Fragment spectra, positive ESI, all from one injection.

{"Id": "F1", "Z": "1+", "SelectedIonMz": 618.6158, "peaks": [[278.2837, 100, "C19H36N+"], [264.2684, 52, "C18H34N+"], [296.2944, 19, "C19H38NO+"], [266.2838, 12, "C18H36N+"], [282.2787, 9, "C18H36NO+"], [252.2683, 7, "C17H34N+"], [250.2527, 6, "C17H32N+"], [600.6078, 2], [340.3573, 2], [618.6186, 2, "C41H80NO2+ precursor"]]}
Result: Cer 41:1;O2, C41H81NO3, [M+H-H2O]+; ceramide by its class-specific fragments. RT = 1473 s

{"Id": "F2", "Z": "1+", "SelectedIonMz": 616.6006, "peaks": [[262.2527, 100, "C18H32N+"], [280.2632, 20, "C18H34NO+"], [250.2527, 14, "C17H32N+"], [264.2684, 2], [354.3725, 2]]}
Result: Composition C41H78NO2+; not identified further. Estimated probability 0.99. RT = 1437 s

{"Id": "F3", "Z": "1+", "SelectedIonMz": 303.3030, "peaks": [[303.3043, 100, "C22H39+ precursor"], [135.1168, 14, "C10H15+"], [149.1324, 12, "C11H17+"], [121.1011, 9, "C9H13+"], [163.1480, 7, "C12H19+"], [95.0852, 5, "C7H11+"], [109.1010, 4, "C8H13+"], [177.1638, 4, "C13H21+"], [107.0853, 3, "C8H11+"], [191.1793, 3, "C14H23+"]]}
Result: Composition C22H39+; not identified further. May be an in-source fragment. Estimated probability 1.00. RT = 820 s

{"Id": "F4", "Z": "1+", "SelectedIonMz": 650.6419, "peaks": [[632.6332, 100, "C42H82NO2+ (loss of H2O)"], [266.2846, 46, "C18H36N+"], [650.6439, 33, "C42H84NO3+ precursor"], [284.2946, 27, "C18H38NO+"], [264.2685, 27, "C18H34N+"], [265.2717, 24], [282.2790, 17, "C18H36NO+"], [302.3050, 12, "C18H40NO2+"], [300.2896, 10, "C18H38NO2+"], [614.6235, 8, "C42H80NO+ (loss of 2 H2O)"]]}
Result: Lipid Cer 42:1;O2 (C42H83NO3, [M+H]+); chains and positions are not fixed. Estimated probability 0.92. RT = 1480 s

{"Id": "F5", "Z": "1+", "SelectedIonMz": 660.6632, "peaks": [[292.2995, 100, "C20H38N+"], [264.2684, 61, "C18H34N+"], [310.3101, 20, "C20H40NO+"], [280.2997, 12, "C19H38N+"], [282.2790, 12, "C18H36NO+"], [252.2684, 7, "C17H34N+"], [278.2839, 4], [642.6548, 2], [660.6645, 2, "C44H86NO2+ precursor"], [368.3883, 2]]}
Result: Level 3: Cer 44:1;O2 | C44H87NO3 | [M+H-H2O]+. RT = 1548 s

{"Id": "F6", "Z": "1+", "SelectedIonMz": 948.8921, "peaks": [[649.6121, 100, "C42H81O4+"], [675.6281, 74, "C44H83O4+"], [577.5189, 74, "C37H69O4+"], [647.5966, 35, "C42H79O4+"], [605.5498, 26, "C39H73O4+"], [95.0853, 19, "C7H11+"], [265.2523, 17, "C18H33O+"], [109.1009, 16, "C8H13+"], [591.5342, 12, "C38H71O4+"], [97.1008, 10, "C7H13+"]]}
Result: Lipid: TG 57:1 (C60H114O6, [M+NH4]+). Sum composition; the individual chains are not resolved. RT = 1770 s

{"Id": "F7", "Z": "1+", "SelectedIonMz": 920.8596, "peaks": [[619.5551, 100, "C39H73NO4+•"], [621.5334, 92, "C38H71NO5+•"], [605.5480, 62, "C39H73O4+"], [647.5692, 47], [577.5067, 38, "C36H67NO4+•"], [633.5502, 25], [591.5154, 24], [607.5372, 15], [903.7593, 10], [593.5328, 8]]}
Result: Composition C58H114NO6+; not identified further. Estimated probability 1.00. RT = 1738 s

{"Id": "F8", "Z": "1+", "SelectedIonMz": 608.6318, "peaks": [[268.2996, 100, "C18H38N+"], [590.6224, 39, "C40H80NO+ (loss of H2O)"], [340.3569, 32, "C22H46NO+"], [286.3100, 12, "C18H40NO+"], [97.1008, 4], [95.0852, 2], [111.1165, 2]]}
Result: Ion C40H82NO2+, likely [M+H]+ of C40H81NO2; structure open. Estimated probability 0.99. RT = 1500 s.
Ranked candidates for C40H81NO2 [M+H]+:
N-[(2S,3R)-3-hydroxyoctadecan-2-yl]docosanamide, CCCCCCCCCCCCCCCCCCCCCC(=O)NC(C)C(O)CCCCCCCCCCCCCCC: 30%
CCCCCCCCCCCCCCCCCCCCCC(=O)NC(CO)CCCCCCCCCCCCCCCC (in silico): 5%
not listed: 65%

{"Id": "F9", "Z": "1+", "SelectedIonMz": 988.9226, "peaks": [[689.6397, 100, "C45H85O4+"], [603.5316, 63, "C39H71O4+"], [687.6537, 15, "C45H85NO3+•"], [971.8442, 11], [691.6431, 10], [605.5439, 6], [715.6503, 4], [575.5065, 3], [631.6768, 2], [661.6856, 2]]}
Result: Lipid: TG 60:2 (C63H118O6, [M+NH4]+). Sum composition; the individual chains are not resolved. RT = 1781 s

{"Id": "F10", "Z": "1+", "SelectedIonMz": 914.8122, "peaks": [[615.5335, 100, "C40H71O4+"], [617.5493, 91, "C40H73O4+"], [601.5186, 72, "C39H69O4+"], [95.0851, 37, "C7H11+"], [109.1009, 27, "C8H13+"], [121.1009, 21, "C9H13+"], [265.2522, 20, "C18H33O+"], [135.1167, 20, "C10H15+"], [123.1166, 16, "C9H15+"], [97.1008, 16, "C7H13+"]]}
Result: Lipid: TG 55:4 (C58H104O6, [M+NH4]+). RT = 1663 s

{"Id": "F11", "Z": "1+", "SelectedIonMz": 933.8546, "peaks": [[634.5621, 100, "C39H74N2O4+•"], [633.5935, 64, "C40H77N2O3+"], [916.8315, 60, "C58H110NO6+ (loss of NH3)"], [604.5941, 60], [632.5754, 48, "C41H76O4+•"], [603.6630, 45], [636.6539, 37], [606.6076, 35], [631.5686, 33], [605.5505, 29, "C39H73O4+"]]}
Result: Composition C58H113N2O6+; not identified further. This ion alone may not settle the call. Estimated probability 0.96. RT = 1714 s

{"Id": "F12", "Z": "1+", "SelectedIonMz": 946.7150, "peaks": [[264.2684, 100, "C18H34N+"], [282.2787, 16, "C18H36NO+"], [604.6025, 11, "C40H78NO2+"], [252.2681, 9, "C17H34N+"], [586.5939, 3], [236.2384, 3], [340.3536, 2]]}
Result: Ion C52H100NO13+, likely [M+H]+ of C52H99NO13; structure open. Estimated probability 0.99. RT = 1372 s

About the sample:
Sample origin: Homo sapiens
Mass spectrometer: LTQ Velos ETD
Clinical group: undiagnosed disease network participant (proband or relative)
Method: LC-MS/MS lipidomics positive mode
Material: blood plasma
Dataset: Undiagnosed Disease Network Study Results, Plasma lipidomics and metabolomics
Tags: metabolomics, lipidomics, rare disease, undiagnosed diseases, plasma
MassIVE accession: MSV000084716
